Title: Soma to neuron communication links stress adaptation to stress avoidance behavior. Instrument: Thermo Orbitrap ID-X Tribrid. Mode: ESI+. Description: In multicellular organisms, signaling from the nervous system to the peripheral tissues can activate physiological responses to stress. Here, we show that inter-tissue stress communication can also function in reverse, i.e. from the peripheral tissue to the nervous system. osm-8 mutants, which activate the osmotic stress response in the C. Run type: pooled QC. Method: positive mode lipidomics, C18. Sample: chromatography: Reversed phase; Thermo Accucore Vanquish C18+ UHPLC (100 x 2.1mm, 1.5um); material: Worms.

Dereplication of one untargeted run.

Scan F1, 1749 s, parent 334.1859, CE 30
69.0700, 25 <C5H9+> | 91.1037, 22 | 97.0645, 100 <C6H9O+> | 99.0437, 30 <C5H7O2+> | 101.0597, 56 <C5H9O2+> | 113.0596, 49 <C6H9O2+> | 115.0757, 25 <C6H11O2+> | 123.0804, 26 <C8H11O+> | 137.0973, 21 | 169.0856, 24 <C9H13O3+ (C6H15NO4 lost)>
Annotation?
The ion is C15H28NO7+. Confidence 0.97.

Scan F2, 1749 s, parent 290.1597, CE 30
101.0592, 36 <C5H9O2+ (C8H15NO4 lost)> | 127.0751, 56 <C7H11O2+ (C6H13NO4 lost)> | 169.0862, 100 <C9H13O3+ (C4H11NO3 lost)> | 227.1282, 32 <C12H19O4+ (CH5NO2 lost)>
Which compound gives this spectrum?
The ion is C13H24NO6+. Confidence 0.95.

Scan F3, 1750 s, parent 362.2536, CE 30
74.0966, 55 <C4H12N+> | 97.0648, 79 <C6H9O+> | 99.0438, 100 <C5H7O2+> | 101.0598, 45 <C5H9O2+> | 104.9922, 40 | 111.9879, 35 | 113.0597, 66 <C6H9O2+> | 115.0750, 62 <C6H11O2+> | 123.0809, 62 <C8H11O+> | 157.0851, 33 <C8H13O3+>
162.8503, 32
What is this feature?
The ion is C18H36NO6+. Confidence 0.92.

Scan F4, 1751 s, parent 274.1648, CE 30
98.9757, 60 | 111.0808, 54 <C7H11O+ (C6H13NO4 lost)> | 113.0597, 100 <C6H9O2+ (C7H15NO3 lost)> | 122.9688, 54 | 193.1228, 100 <C12H17O2+ (CH7NO3 lost)> | 211.1337, 69 | 221.1180, 79 | 239.1283, 99 <C13H19O4+ (H2O + NH3 lost)>
Which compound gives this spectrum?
Ion C13H24NO5+, likely [M+NH4]+ of C13H20O5; structure open. Confidence 0.96.

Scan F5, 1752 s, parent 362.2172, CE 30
55.0541, 15 <C4H7+> | 57.0334, 21 <C3H5O+> | 59.0490, 18 <C3H7O+> | 69.0699, 14 <C5H9+> | 71.0489, 14 <C4H7O+> | 73.0646, 14 <C4H9O+> | 74.0964, 34 <C4H12N+> | 88.1120, 27 <C5H14N+> | 95.0856, 16 <C7H11+> | 97.0646, 73 <C6H9O+>
99.0438, 100 <C5H7O2+> | 99.0803, 12 <C6H11O+> | 101.0596, 47 <C5H9O2+> | 104.9921, 36 | 109.0647, 14 <C7H9O+> | 109.1012, 13 <C8H13+> | 111.0803, 33 <C7H11O+> | 113.0595, 51 <C6H9O2+> | 115.0752, 38 <C6H11O2+> | 123.0804, 27 <C8H11O+>
131.0701, 18 <C6H11O3+> | 157.0858, 19 <C8H13O3+>
What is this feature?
Best ion formula, uncertain: C17H32NO7+. Confidence 0.54.

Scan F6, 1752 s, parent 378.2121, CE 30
51.9663, 39 | 57.0335, 82 <C3H5O+> | 74.0964, 38 <C4H12N+> | 97.0647, 100 <C6H9O+> | 99.0438, 86 <C5H7O2+> | 115.0754, 46 <C6H11O2+> | 123.0803, 56 <C8H11O+> | 131.0699, 40 <C6H11O3+>
Which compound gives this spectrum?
Best ion formula, uncertain: C17H32NO8+. Confidence 0.65.

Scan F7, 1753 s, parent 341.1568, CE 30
109.1003, 75 <C8H13+> | 117.1376, 83 | 153.0912, 85 <C9H13O2+ (C6H13NaO5 lost)> | 341.1561, 100 <precursor>
Which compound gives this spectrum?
The ion is C15H26NaO7+. This ion alone may not settle the call. Confidence 0.91.

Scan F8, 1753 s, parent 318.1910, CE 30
55.0541, 15 <C4H7+> | 59.0489, 12 <C3H7O+> | 69.0698, 11 <C5H9+> | 74.0963, 12 | 95.0852, 24 <C7H11+> | 97.0645, 85 <C6H9O+> | 99.0438, 100 <C5H7O2+> | 99.0802, 9 <C6H11O+> | 101.0595, 49 <C5H9O2+> | 109.0647, 16 <C7H9O+>
109.1009, 13 <C8H13+> | 111.0438, 9 <C6H7O2+> | 111.0802, 18 <C7H11O+> | 113.0595, 48 <C6H9O2+> | 115.0751, 53 <C6H11O2+> | 121.1009, 12 <C9H13+ (C6H15NO6 lost)> | 123.0802, 32 <C8H11O+ (C7H17NO5 lost)> | 125.0591, 12 <C7H9O2+ (C8H19NO4 lost)> | 137.0960, 20 <C9H13O+ (C6H15NO5 lost)> | 141.0911, 11 <C8H13O2+ (C7H15NO4 lost)>
157.0857, 41 <C8H13O3+ (C7H15NO3 lost)> | 169.0858, 16 <C9H13O3+ (C6H15NO3 lost)>
Annotation?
The ion is C15H28NO6+. Confidence 0.94.

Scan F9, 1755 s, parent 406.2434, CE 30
55.0542, 14 <C4H7+> | 59.0490, 16 <C3H7O+> | 59.0603, 29 | 60.0807, 18 | 74.0963, 25 | 88.1118, 100 | 95.0853, 22 <C7H11+> | 97.0646, 62 <C6H9O+> | 99.0438, 56 <C5H7O2+> | 99.0805, 14 <C6H11O+>
101.0596, 42 <C5H9O2+> | 102.1277, 29 | 109.0645, 23 <C7H9O+> | 111.0804, 26 <C7H11O+> | 113.0593, 38 <C6H9O2+> | 115.0751, 42 <C6H11O2+> | 121.1012, 14 <C9H13+> | 123.0802, 51 <C8H11O+> | 125.0596, 13 <C7H9O2+> | 139.0754, 12 <C8H11O2+>
157.0859, 15 <C8H13O3+> | 169.0860, 38 <C9H13O3+>
Which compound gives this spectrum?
Best ion formula, uncertain: C19H36NO8+. Confidence 0.76.

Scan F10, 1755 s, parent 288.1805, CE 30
88.0759, 50 <C4H10NO+> | 97.0655, 31 <C6H9O+ (C8H17NO4 lost)> | 106.0861, 100 <C4H12NO2+ (C10H14O3 lost)> | 113.0592, 31 <C6H9O2+ (C8H17NO3 lost)> | 125.0962, 24 <C8H13O+ (C6H13NO4 lost)>
Identity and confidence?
The ion is C14H26NO5+. Confidence 0.97.

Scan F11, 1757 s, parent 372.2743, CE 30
74.0965, 40 <C4H12N+> | 80.8746, 37 | 88.1118, 100 <C5H14N+> | 342.9819, 37
Identity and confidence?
The ion is C20H38NO5+. Confidence 0.97.

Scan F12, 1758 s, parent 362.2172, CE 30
55.0542, 12 <C4H7+> | 57.0334, 19 <C3H5O+> | 59.0492, 13 <C3H7O+> | 59.0603, 14 | 69.0697, 19 <C5H9+> | 71.0490, 18 <C4H7O+> | 74.0964, 33 | 85.0645, 17 <C5H9O+> | 88.1120, 28 | 95.0851, 16 <C7H11+>
97.0645, 87 <C6H9O+> | 99.0439, 100 <C5H7O2+> | 101.0596, 48 <C5H9O2+> | 104.9921, 40 | 109.0649, 13 <C7H9O+> | 111.0801, 32 <C7H11O+> | 113.0596, 57 <C6H9O2+> | 115.0751, 34 <C6H11O2+> | 123.0802, 32 <C8H11O+> | 131.0698, 19 <C6H11O3+>
157.0853, 18 <C8H13O3+> | 169.0857, 15 <C9H13O3+ (C8H19NO4 lost)>
Best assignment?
The ion is C17H32NO7+. Confidence 0.98.

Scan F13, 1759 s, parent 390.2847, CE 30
79.9359, 36 | 88.1120, 89 <C5H14N+> | 99.0443, 57 <C5H7O2+> | 123.0801, 50 <C8H11O+> | 149.0234, 100 <C8H5O3+> | 290.6994, 43
What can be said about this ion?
The ion is C20H40NO6+. This ion alone may not settle the call. Confidence 0.91.

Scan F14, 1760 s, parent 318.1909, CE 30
57.0336, 9 <C3H5O+> | 59.0490, 11 <C3H7O+> | 69.0696, 12 <C5H9+> | 74.0963, 11 | 95.0854, 21 <C7H11+> | 97.0646, 82 <C6H9O+> | 99.0438, 100 <C5H7O2+> | 101.0594, 54 <C5H9O2+> | 109.0647, 15 <C7H9O+> | 109.1010, 17 <C8H13+>
111.0439, 11 <C6H7O2+> | 111.0798, 12 <C7H11O+> | 113.0596, 42 <C6H9O2+> | 115.0751, 55 <C6H11O2+> | 123.0803, 30 <C8H11O+ (C7H17NO5 lost)> | 125.0596, 9 <C7H9O2+ (C8H19NO4 lost)> | 137.0958, 18 <C9H13O+ (C6H15NO5 lost)> | 141.0909, 11 <C8H13O2+ (C7H15NO4 lost)> | 155.1063, 10 <C9H15O2+ (C6H13NO4 lost)> | 157.0859, 48 <C8H13O3+ (C7H15NO3 lost)>
165.0908, 10 <C10H13O2+ (C5H15NO4 lost)> | 169.0856, 14 <C9H13O3+ (C6H15NO3 lost)>
What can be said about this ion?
The ion is C15H28NO6+. Confidence 0.94.

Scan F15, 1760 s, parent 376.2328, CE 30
51.0507, 36 | 59.0604, 47 | 88.1120, 86 <C5H14N+> | 97.0650, 73 <C6H9O+> | 99.0442, 100 <C5H7O2+> | 113.0597, 55 <C6H9O2+> | 123.0805, 87 <C8H11O+> | 157.0857, 45 <C8H13O3+> | 270.8241, 42
Annotation?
Best ion formula, uncertain: C18H34NO7+. Confidence 0.67.

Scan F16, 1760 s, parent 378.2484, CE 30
55.0545, 46 <C4H7+> | 57.0335, 78 <C3H5O+> | 74.0966, 57 | 95.0857, 47 <C7H11+> | 97.0647, 95 <C6H9O+> | 99.0439, 100 <C5H7O2+> | 101.0598, 47 <C5H9O2+> | 115.0755, 75 <C6H11O2+> | 123.0804, 56 <C8H11O+> | 261.7540, 40
324.1575, 52
What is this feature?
The ion is C18H36NO7+. Confidence 0.98.

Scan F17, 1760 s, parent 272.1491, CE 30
111.0435, 68 <C6H7O2+ (C7H15NO3 lost)> | 167.1066, 100 <C10H15O2+ (C3H7NO3 lost)> | 209.1167, 44 <C12H17O3+ (CH5NO2 lost)> | 219.1037, 31 | 255.1237, 30
Which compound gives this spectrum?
Best ion formula, uncertain: C13H22NO5+. Confidence 0.83.

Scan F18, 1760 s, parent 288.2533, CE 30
66.9837, 28 | 88.0756, 40 <C4H10NO+> | 106.0861, 100 <C4H12NO2+ (C12H22O lost)> | 111.0799, 28 <C7H11O+ (C9H23NO2 lost)> | 227.2009, 44 <C14H27O2+ (C2H7NO lost)> | 270.2422, 29 <C16H32NO2+ (H2O lost)>
Which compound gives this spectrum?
Lauryl diethanolamide, CCCCCCCCCCCC(=O)N(CCO)CCO or a close isomer (C16H33NO3, [M+H]+). Class: Fatty Acyls. Confidence 0.96.
Possible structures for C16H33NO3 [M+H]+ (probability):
- Lauryl diethanolamide, CCCCCCCCCCCC(=O)N(CCO)CCO (0.15)
- other (0.85)

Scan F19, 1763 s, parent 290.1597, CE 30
101.0593, 36 <C5H9O2+ (C8H15NO4 lost)> | 127.0756, 46 <C7H11O2+ (C6H13NO4 lost)> | 148.8954, 22 | 160.9001, 25 | 169.0863, 100 <C9H13O3+ (C4H11NO3 lost)> | 227.1275, 49 <C12H19O4+ (CH5NO2 lost)>
Best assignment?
The ion is C13H24NO6+. Confidence 0.95.

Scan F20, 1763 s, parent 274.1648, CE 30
101.0596, 55 <C5H9O2+ (C8H15NO3 lost)> | 113.0593, 94 <C6H9O2+ (C7H15NO3 lost)> | 193.1219, 100 <C12H17O2+ (CH7NO3 lost)> | 211.1331, 42 <C12H19O3+ (CH5NO2 lost)> | 221.1171, 75 <C13H17O3+ (2 H2O + NH3 lost)> | 239.1279, 56 <C13H19O4+ (H2O + NH3 lost)>
Annotation?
Ion C13H24NO5+, likely [M+NH4]+ of C13H20O5; structure open. Confidence 0.96.

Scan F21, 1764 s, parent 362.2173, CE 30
55.0542, 14 <C4H7+> | 57.0334, 18 <C3H5O+> | 59.0490, 16 <C3H7O+> | 59.0603, 13 | 69.0697, 18 <C5H9+> | 71.0490, 20 <C4H7O+> | 73.0646, 14 <C4H9O+> | 74.0962, 44 | 88.1120, 33 | 95.0853, 16 <C7H11+>
97.0646, 68 <C6H9O+> | 99.0438, 100 <C5H7O2+> | 99.0802, 14 <C6H11O+> | 101.0595, 42 <C5H9O2+> | 104.9921, 35 | 111.0803, 27 <C7H11O+> | 113.0595, 52 <C6H9O2+> | 115.0749, 36 <C6H11O2+> | 123.0801, 33 <C8H11O+> | 131.0700, 18 <C6H11O3+>
157.0855, 21 <C8H13O3+> | 169.0860, 16 <C9H13O3+ (C8H19NO4 lost)>
Annotation?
The ion is C17H32NO7+. Confidence 0.98.

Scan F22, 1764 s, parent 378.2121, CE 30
53.9419, 26 | 57.0334, 68 <C3H5O+> | 59.0607, 40 | 60.0844, 28 | 74.0966, 53 | 83.0497, 38 <C5H7O+> | 85.0647, 28 <C5H9O+> | 97.0647, 66 <C6H9O+> | 99.0440, 100 <C5H7O2+> | 101.0589, 45 <C5H9O2+>
111.0800, 35 <C7H11O+> | 113.0594, 33 <C6H9O2+> | 131.0710, 34 <C6H11O3+> | 221.2583, 30
Annotation?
The ion is C17H32NO8+. Confidence 0.98.

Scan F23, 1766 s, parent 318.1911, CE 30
59.0491, 11 <C3H7O+> | 69.0697, 13 <C5H9+> | 74.0964, 13 | 95.0853, 19 <C7H11+> | 97.0646, 84 <C6H9O+> | 99.0439, 100 <C5H7O2+> | 99.0802, 9 <C6H11O+> | 101.0594, 49 <C5H9O2+> | 109.0644, 15 <C7H9O+> | 109.1011, 15 <C8H13+>
111.0440, 9 <C6H7O2+> | 111.0802, 17 <C7H11O+> | 113.0593, 43 <C6H9O2+> | 115.0751, 49 <C6H11O2+> | 123.0800, 31 <C8H11O+ (C7H17NO5 lost)> | 125.0591, 11 <C7H9O2+ (C8H19NO4 lost)> | 125.0957, 9 <C8H13O+ (C7H15NO5 lost)> | 137.0961, 15 <C9H13O+ (C6H15NO5 lost)> | 141.0909, 10 <C8H13O2+ (C7H15NO4 lost)> | 155.1071, 10 <C9H15O2+ (C6H13NO4 lost)>
157.0858, 44 <C8H13O3+ (C7H15NO3 lost)> | 169.0855, 11 <C9H13O3+ (C6H15NO3 lost)>
Best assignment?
The ion is C15H28NO6+. Confidence 0.94.

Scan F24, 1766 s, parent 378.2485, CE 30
57.0334, 76 <C3H5O+> | 59.0495, 31 <C3H7O+> | 71.0491, 36 <C4H7O+> | 85.0648, 41 <C5H9O+> | 88.1122, 39 | 97.0645, 78 <C6H9O+> | 99.0441, 100 <C5H7O2+> | 101.0599, 56 <C5H9O2+> | 108.0919, 26 | 113.0593, 57 <C6H9O2+>
121.9603, 27 | 141.0911, 39 <C8H13O2+> | 317.9489, 32
Identity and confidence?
The ion is C18H36NO7+. Confidence 0.99.

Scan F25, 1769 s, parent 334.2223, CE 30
97.0645, 100 <C6H9O+> | 101.0599, 30 <C5H9O2+> | 111.0439, 30 <C6H7O2+> | 111.0804, 35 <C7H11O+> | 113.0596, 76 <C6H9O2+> | 131.0702, 49 <C6H11O3+> | 180.8862, 20 | 225.9754, 22
What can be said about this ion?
The ion is C16H32NO6+. Confidence 0.95.
